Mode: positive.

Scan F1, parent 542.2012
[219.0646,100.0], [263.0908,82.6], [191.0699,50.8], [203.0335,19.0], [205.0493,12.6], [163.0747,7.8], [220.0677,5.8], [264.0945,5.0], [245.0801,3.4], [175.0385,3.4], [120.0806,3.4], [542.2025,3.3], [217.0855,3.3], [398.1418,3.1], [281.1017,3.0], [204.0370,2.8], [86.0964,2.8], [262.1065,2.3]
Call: Unknown. Retention 225 s.

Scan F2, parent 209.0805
[191.0697,100.0] C11H11O3+, [159.0436,18.4] C10H7O2+, [131.0488,11.9] C9H7O+, [209.0803,10.0] C11H13O4+ precursor, [163.0749,7.7] C10H11O2+, [192.0733,5.9], [84.9595,4.8], [108.0441,4.1], [103.0539,3.3], [185.9872,2.8], [101.0595,2.7], [176.0464,2.3], [180.1014,2.3], [143.9964,2.1], [167.9766,2.0], [120.0805,1.8], [55.0544,1.3], [157.9923,1.3]
Call: Likely formula C11H12O4 ([M+H]+, ion C11H13O4+). (p = 0.94). Retention 226 s.

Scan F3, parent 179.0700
[161.0592,100.0] C10H9O2+, [133.0645,48.9] C9H9O+, [179.0708,26.3] C10H11O3+ precursor, [120.0442,8.1], [56.9642,6.7], [162.0632,6.6], [105.0696,6.1] C8H9+, [119.0489,5.3] C8H7O+, [97.9911,3.6], [116.0016,3.3], [134.0679,3.0], [151.0386,2.5], [138.0546,2.4], [58.0646,1.8], [91.0539,1.5], [95.0489,1.2], [151.0750,1.2]
Call: Composition C10H11O3+; not identified further. Likely class: Cinnamic acids and derivatives. (p = 1.00). Retention 229 s.

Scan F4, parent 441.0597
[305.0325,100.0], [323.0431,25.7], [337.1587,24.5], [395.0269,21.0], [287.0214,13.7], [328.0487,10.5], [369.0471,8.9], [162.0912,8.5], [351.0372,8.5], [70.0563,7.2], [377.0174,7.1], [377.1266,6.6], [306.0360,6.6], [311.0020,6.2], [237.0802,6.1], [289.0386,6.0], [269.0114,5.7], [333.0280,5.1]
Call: Unknown. Retention 230 s.

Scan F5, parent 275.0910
[257.0802,100.0] C15H13O4+, [275.0906,33.0] C15H15O5+ precursor, [201.0906,11.4] C13H13O2+, [229.0854,10.4] C14H13O3+, [258.0838,8.9], [239.0695,5.3] C15H11O3+, [211.0752,4.1] C14H11O2+, [244.0658,3.8], [197.0592,2.7], [231.1008,2.7], [151.0386,2.6], [225.0543,2.5], [213.0903,2.4], [215.0700,2.2], [195.0285,2.1], [198.0668,2.0], [247.0953,1.9], [169.0641,1.9]
Call: Composition C15H15O5+; not identified further. Likely class: Benzopyrans. (p = 1.00). Retention 231 s.

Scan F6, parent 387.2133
[387.2129,100.0] C21H32NaO5+ precursor, [247.1662,50.1] C14H24NaO2+, [248.1696,4.6], [163.0361,1.5], [181.1217,1.4], [252.1588,0.5]
Call: Likely formula C21H32O5 ([M+Na]+, ion C21H32NaO5+). (p = 0.98). Retention 231 s.
Possible structures for C21H32O5 [M+Na]+ (probability): Talarolutin B, CC1CC(=O)C2=C(O1)OC1(C)CCC3C(C)(C)C(O)CC(O)C3(C)C1C2: 0.22; Tricycloalternarene 6a, CC(CCC(O)C(C)(C)O)C1=CCC2(C)OC3=C(CC12)C(=O)CCC3O: 0.11; Tricycloalternarene E, CC(CO)CCCC(C)C1=CCC2(C)OC3=C(CC12O)C(=O)C(O)CC3: 0.11; Tricycloalternarene 6b, CC(CCC(O)C(C)(C)O)C1=CCC2(C)OC3=C(CC12)C(=O)C(O)CC3: 0.08; none of these: 0.48

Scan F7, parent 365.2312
[329.2101,100.0] C21H29O3+, [189.1633,73.4] C14H21+, [347.2203,66.8] C21H31O4+, [121.1009,39.7], [123.0437,39.6] C7H7O2+, [311.1995,33.1] C21H27O2+, [109.1010,32.2] C8H13+, [141.0543,30.5] C7H9O3+, [119.0853,28.9] C9H11+, [147.1164,27.8] C11H15+, [221.1165,25.3] C13H17O3+, [95.0489,23.4] C6H7O+, [187.1477,20.7] C14H19+, [145.1008,17.0] C11H13+, [243.1373,16.3], [330.2135,14.8], [133.1008,14.2] C10H13+, [293.1889,12.8] C21H25O+
Call: Composition C21H33O5+; not identified further. (p = 1.00). Retention 232 s.

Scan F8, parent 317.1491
[148.0753,100.0] C9H10NO+, [299.1381,15.2] C17H19N2O3+, [120.0806,15.0] C8H10N+, [170.0597,5.3] C11H8NO+, [149.0791,4.7], [272.0800,3.8], [102.0911,3.4], [257.0798,2.6], [152.0701,2.4], [300.1404,1.6], [276.1193,1.5], [185.1174,1.2], [290.0907,1.1]
Call: Tentative composition C17H21N2O4+. (p = 0.81). Retention 232 s.

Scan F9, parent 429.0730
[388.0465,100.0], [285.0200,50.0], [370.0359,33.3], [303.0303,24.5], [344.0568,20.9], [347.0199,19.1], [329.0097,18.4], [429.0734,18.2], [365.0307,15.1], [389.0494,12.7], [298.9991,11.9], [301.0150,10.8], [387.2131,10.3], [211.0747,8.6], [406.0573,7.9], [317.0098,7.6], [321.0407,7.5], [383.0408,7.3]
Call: No annotation. Retention 234 s.

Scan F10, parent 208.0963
[108.0441,100.0] C6H6NO+, [208.0964,73.3] C11H14NO3+ precursor, [180.1015,68.5] C10H14NO2+, [101.0595,62.7] C5H9O2+, [84.9595,47.2], [191.0699,34.7] C11H11O3+, [120.0805,34.2] C8H10N+, [122.0598,33.8] C7H8NO+, [55.0544,27.2] C4H7+, [143.9965,23.7], [162.0909,23.6] C10H12NO+, [150.0910,22.2] C9H12NO+, [148.0753,20.0] C9H10NO+, [80.0493,16.1] C5H6N+, [83.0490,15.6] C5H7O+, [161.1321,12.2], [125.9859,10.1], [102.9700,9.6]
Call: Composition C11H14NO3+; not identified further. (p = 0.99). Retention 234 s.

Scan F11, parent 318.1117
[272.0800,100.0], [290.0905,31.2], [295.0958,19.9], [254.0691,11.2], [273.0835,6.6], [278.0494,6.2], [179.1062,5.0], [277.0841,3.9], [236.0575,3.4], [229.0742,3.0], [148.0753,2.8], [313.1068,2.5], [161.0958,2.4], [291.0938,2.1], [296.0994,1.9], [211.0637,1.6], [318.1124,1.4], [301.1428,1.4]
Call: Not annotated. Retention 237 s.

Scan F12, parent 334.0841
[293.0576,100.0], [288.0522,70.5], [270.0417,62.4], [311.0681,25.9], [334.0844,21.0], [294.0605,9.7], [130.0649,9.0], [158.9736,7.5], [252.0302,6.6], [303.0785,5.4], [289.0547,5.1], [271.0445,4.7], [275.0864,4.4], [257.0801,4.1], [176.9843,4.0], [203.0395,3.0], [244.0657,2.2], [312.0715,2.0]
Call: Unknown. Retention 237 s.

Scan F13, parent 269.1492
[241.1542,100.0] C12H21N2O3+, [195.1489,60.9] C11H19N2O+, [223.1437,44.2] C12H19N2O2+, [269.1501,32.3] C13H21N2O4+ precursor, [96.0806,26.8] C6H10N+, [203.0937,21.2] C12H13NO2+•, [234.1119,9.8] C13H16NO3+, [138.0182,7.4] C6H4NO3+, [167.1539,7.4] C10H19N2+, [242.1579,6.9], [84.0806,6.5] C5H10N+, [86.0962,5.7] C5H12N+, [132.1017,4.1] C6H14NO2+, [98.0962,3.9], [196.1524,3.8], [223.1078,2.7], [224.1461,2.5], [156.0290,2.5]
Call: Composition C13H21N2O4+; not identified further. (p = 0.97). Retention 239 s.

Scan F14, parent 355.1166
[355.1167,100.0] C20H19O6+ precursor, [337.1062,80.4] C20H17O5+, [319.0955,69.8] C20H15O4+, [159.0437,55.3] C10H7O2+, [160.0516,53.1] C10H8O2+•, [301.0851,44.0] C20H13O3+, [328.0707,24.8], [253.9978,20.7], [273.0675,14.7], [272.0083,12.6], [338.1094,10.2], [272.0650,9.1], [320.0987,7.5], [226.9503,5.7], [240.9659,5.4], [302.0876,4.6], [212.9716,3.4], [274.0722,3.4]
Call: Composition C20H19O6+; not identified further. (p = 0.94). Retention 239 s.

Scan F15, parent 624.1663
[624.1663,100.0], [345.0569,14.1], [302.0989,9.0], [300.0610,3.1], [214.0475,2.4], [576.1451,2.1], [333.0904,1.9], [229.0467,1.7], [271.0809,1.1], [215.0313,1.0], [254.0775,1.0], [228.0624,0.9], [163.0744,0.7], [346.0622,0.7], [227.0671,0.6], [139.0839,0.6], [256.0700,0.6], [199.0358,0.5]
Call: No confident match or formula. Retention 242 s.

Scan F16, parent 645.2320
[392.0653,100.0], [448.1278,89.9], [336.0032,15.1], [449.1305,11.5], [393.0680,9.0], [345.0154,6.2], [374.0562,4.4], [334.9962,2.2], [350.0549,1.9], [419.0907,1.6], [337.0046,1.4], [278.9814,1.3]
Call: Unassigned. Retention 242 s.

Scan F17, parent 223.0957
[223.0959,100.0] C12H15O4+ precursor, [205.0855,70.7] C12H13O3+, [181.0855,69.8] C10H13O3+, [111.0439,23.3] C6H7O2+, [159.9689,22.6], [141.9583,13.8], [113.9634,13.2], [183.1012,11.6], [200.9719,8.7], [131.9740,8.3], [178.1222,8.1], [164.0334,7.9], [58.0653,7.9], [177.0909,7.9] C11H13O2+, [119.0489,7.4] C8H7O+, [190.0620,6.0], [182.9847,5.9], [145.0645,5.5] C10H9O+
Call: Likely formula C12H14O4 ([M+H]+, ion C12H15O4+). (p = 0.94). Retention 243 s.

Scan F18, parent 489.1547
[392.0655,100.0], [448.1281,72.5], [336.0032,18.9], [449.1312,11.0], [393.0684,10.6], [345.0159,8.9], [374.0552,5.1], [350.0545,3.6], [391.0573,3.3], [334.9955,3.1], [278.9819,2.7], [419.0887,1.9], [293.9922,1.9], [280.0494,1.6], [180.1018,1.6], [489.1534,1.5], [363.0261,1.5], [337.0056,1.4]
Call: Unassigned. Retention 243 s.

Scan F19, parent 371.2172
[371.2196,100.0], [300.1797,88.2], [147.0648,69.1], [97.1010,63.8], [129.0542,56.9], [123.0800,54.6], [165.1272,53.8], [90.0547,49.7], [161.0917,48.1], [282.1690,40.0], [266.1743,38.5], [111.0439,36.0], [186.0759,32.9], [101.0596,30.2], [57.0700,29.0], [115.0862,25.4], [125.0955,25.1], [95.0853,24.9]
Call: No confident match or formula. Retention 244 s.

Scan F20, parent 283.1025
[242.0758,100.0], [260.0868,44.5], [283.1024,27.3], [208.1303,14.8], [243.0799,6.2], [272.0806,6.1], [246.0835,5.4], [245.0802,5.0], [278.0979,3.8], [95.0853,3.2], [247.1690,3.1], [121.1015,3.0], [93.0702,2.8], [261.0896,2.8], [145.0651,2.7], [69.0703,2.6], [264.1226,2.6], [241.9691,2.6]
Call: Unassigned. Retention 244 s.

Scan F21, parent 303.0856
[303.0850,100.0] C16H15O6+ precursor, [285.0749,40.0] C16H13O5+, [113.0594,17.5] C6H9O2+, [229.0854,16.0] C14H13O3+, [231.0646,13.5] C13H11O4+, [257.0798,9.6] C15H13O4+, [257.0437,3.8] C14H9O5+, [286.0783,3.4], [213.0905,2.8] C14H13O2+, [245.0800,2.4] C14H13O4+, [259.0956,2.1] C15H15O4+, [273.0753,1.9] C15H13O5+, [272.0812,1.9], [241.0853,1.9] C15H13O3+, [271.0586,1.6] C15H11O5+, [275.0552,1.5], [279.1183,1.5], [239.0700,1.5]
Call: Likely formula C16H14O6 ([M+H]+, ion C16H15O6+). (p = 0.98). Retention 245 s.

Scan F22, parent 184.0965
[184.0961,100.0] C9H14NO3+ precursor, [139.0751,33.9] C8H11O2+, [125.0594,27.2] C7H9O2+, [167.0699,22.1] C9H11O3+, [72.0807,16.9] C4H10N+, [121.1009,16.6], [81.0697,15.5] C6H9+, [167.1062,11.7], [100.0755,10.4] C5H10NO+, [166.0855,9.2] C9H12NO2+, [141.0542,6.3] C7H9O3+, [84.9595,5.8], [157.0857,5.7] C8H13O3+, [142.0492,5.2] C6H8NO3+, [123.1166,5.1], [83.0489,4.8] C5H7O+, [93.0696,4.7] C7H9+, [97.0646,4.6] C6H9O+
Call: Likely formula C9H13NO3 ([M+H]+, ion C9H14NO3+). (p = 0.85). Retention 246 s.
Possible structures for C9H13NO3 [M+H]+ (probability): 3-Aipta, CC(=O)C1=C(O)C(C(C)C)NC1=O: 0.25; 5-ethyl-3-(1-hydroxyethylidene)piperidine-2,4-dione, CCC1CNC(=O)C(=C(C)O)C1=O: 0.09; none of these: 0.66

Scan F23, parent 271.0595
[271.0594,100.0] C15H11O5+ precursor, [215.0697,47.9] C13H11O3+, [243.0645,45.5] C14H11O4+, [227.0696,18.9] C14H11O3+, [212.0463,17.6] C13H8O3+•, [245.0803,9.9], [197.0591,9.0] C13H9O2+, [200.0461,7.0] C12H8O3+•, [225.0541,5.4] C14H9O3+, [169.0641,5.1] C12H9O+, [203.0928,4.0], [187.0386,3.9] C11H7O3+, [184.0515,3.6], [244.0683,3.6], [213.0528,3.3], [253.0491,3.3] C15H9O4+, [228.0412,3.3], [216.0729,3.1]
Call: Composition C15H11O5+; not identified further. (p = 1.00). Retention 247 s.

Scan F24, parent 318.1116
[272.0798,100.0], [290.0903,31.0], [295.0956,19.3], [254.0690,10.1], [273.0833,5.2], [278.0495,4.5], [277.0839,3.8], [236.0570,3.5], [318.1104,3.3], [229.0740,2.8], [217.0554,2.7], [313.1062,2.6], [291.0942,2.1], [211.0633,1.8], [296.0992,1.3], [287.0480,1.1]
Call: Not annotated. Retention 247 s.

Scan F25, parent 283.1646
[255.1696,100.0] C13H23N2O3+, [283.1644,84.5] C14H23N2O4+ precursor, [209.1642,36.8] C12H21N2O+, [110.0961,32.8] C7H12N+, [237.1591,26.1] C13H21N2O2+, [256.1727,7.7], [242.0754,6.9], [84.0805,6.6] C5H10N+, [98.0961,4.6] C6H12N+, [181.1691,3.9], [112.1118,3.7], [260.0866,3.4], [210.1679,2.8], [238.1620,2.4], [273.0748,2.3], [272.0800,1.9], [153.0000,1.8], [275.0804,1.7]
Call: Likely formula C14H22N2O4 ([M+H]+, ion C14H23N2O4+). Likely class: Carboxylic acids and derivatives. (p = 0.86). Retention 249 s.

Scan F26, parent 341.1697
[341.1694,100.0] C16H25N2O6+ precursor, [313.1749,61.6] C15H25N2O5+, [267.1696,59.6] C14H23N2O3+, [295.1643,47.4] C15H23N2O4+, [168.1014,39.5] C9H14NO2+, [323.1588,16.4] C16H23N2O5+, [84.0806,11.3] C5H10N+, [184.1328,6.7] C10H18NO2+, [314.1779,5.1], [249.1591,4.9] C14H21N2O2+, [268.1729,4.7], [296.1676,4.4], [221.1644,3.2] C13H21N2O+, [170.1171,2.8] C9H16NO2+, [278.0497,2.2], [169.1047,2.2], [196.0964,2.0], [156.1015,1.7]
Call: Likely formula C16H24N2O6 ([M+H]+, ion C16H25N2O6+). (p = 0.87). Retention 250 s.

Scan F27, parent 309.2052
[137.0594,100.0] C8H9O2+, [109.0646,73.6] C7H9O+, [71.0490,43.3] C4H7O+, [309.2048,38.3] C18H29O4+ precursor, [135.1165,37.1] C10H15+, [95.0853,36.2] C7H11+, [291.1946,34.7] C18H27O3+, [273.1842,33.8] C18H25O2+, [121.1009,24.6], [93.0697,22.4] C7H9+, [81.0697,22.3] C6H9+, [107.0853,18.5] C8H11+, [230.9818,18.0], [212.9713,16.4], [165.0907,14.5] C10H13O2+, [203.1061,14.4], [147.0801,13.5] C10H11O+, [79.0541,13.0] C6H7+
Call: Composition C18H29O4+; not identified further. (p = 0.99). Retention 250 s.

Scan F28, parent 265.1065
[203.1062,100.0] C13H15O2+, [247.0959,65.3] C14H15O4+, [219.1010,49.6] C13H15O3+, [139.0387,19.8] C7H7O3+, [204.1097,7.1], [248.0992,6.0], [265.1062,5.4] C14H17O5+ precursor, [83.0489,4.9] C5H7O+, [220.1439,4.8], [220.1046,4.0], [149.0593,3.1], [135.0436,3.0], [188.0828,2.8], [177.0905,2.6], [247.1661,2.3], [177.0540,2.0], [191.1060,1.8], [168.0777,1.5]
Call: Likely formula C14H16O5 ([M+H]+, ion C14H17O5+). (p = 0.95). Retention 251 s.
Possible structures for C14H16O5 [M+H]+ (probability): Infectopyrone, COc1cc(C(C)=CC(C)=CC(=O)O)oc(=O)c1C: 0.24; COc1cc(C(C)C2OC(=O)C=C2C)oc(=O)c1C: 0.09; none of these: 0.67

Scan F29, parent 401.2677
[95.0854,100.0] C7H11+, [401.2697,81.8] C25H37O4+ precursor, [383.2581,77.9] C25H35O3+, [107.0853,77.6] C8H11+, [121.1011,76.1], [81.0697,75.6] C6H9+, [109.1010,72.2] C8H13+, [93.0697,68.6] C7H9+, [119.0854,61.4] C9H11+, [365.2472,58.8] C25H33O2+, [133.1009,58.5] C10H13+, [147.1168,46.3] C11H15+, [145.1009,46.1] C11H13+, [135.1168,45.2] C10H15+, [159.1162,44.8] C12H15+, [105.0696,43.7] C8H9+, [161.1320,41.0] C12H17+, [123.0802,38.6] C8H11O+
Call: Composition C25H37O4+; not identified further. (p = 1.00). Retention 253 s.

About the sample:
Organism or sample type: Alternaria
Instrument: Q Exactive
Time: 3 weeks
Extract: ethyl acetate
Material: fungal culture extract
Method: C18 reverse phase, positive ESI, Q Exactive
Project: Chemical and Genetic Fungal Diversity
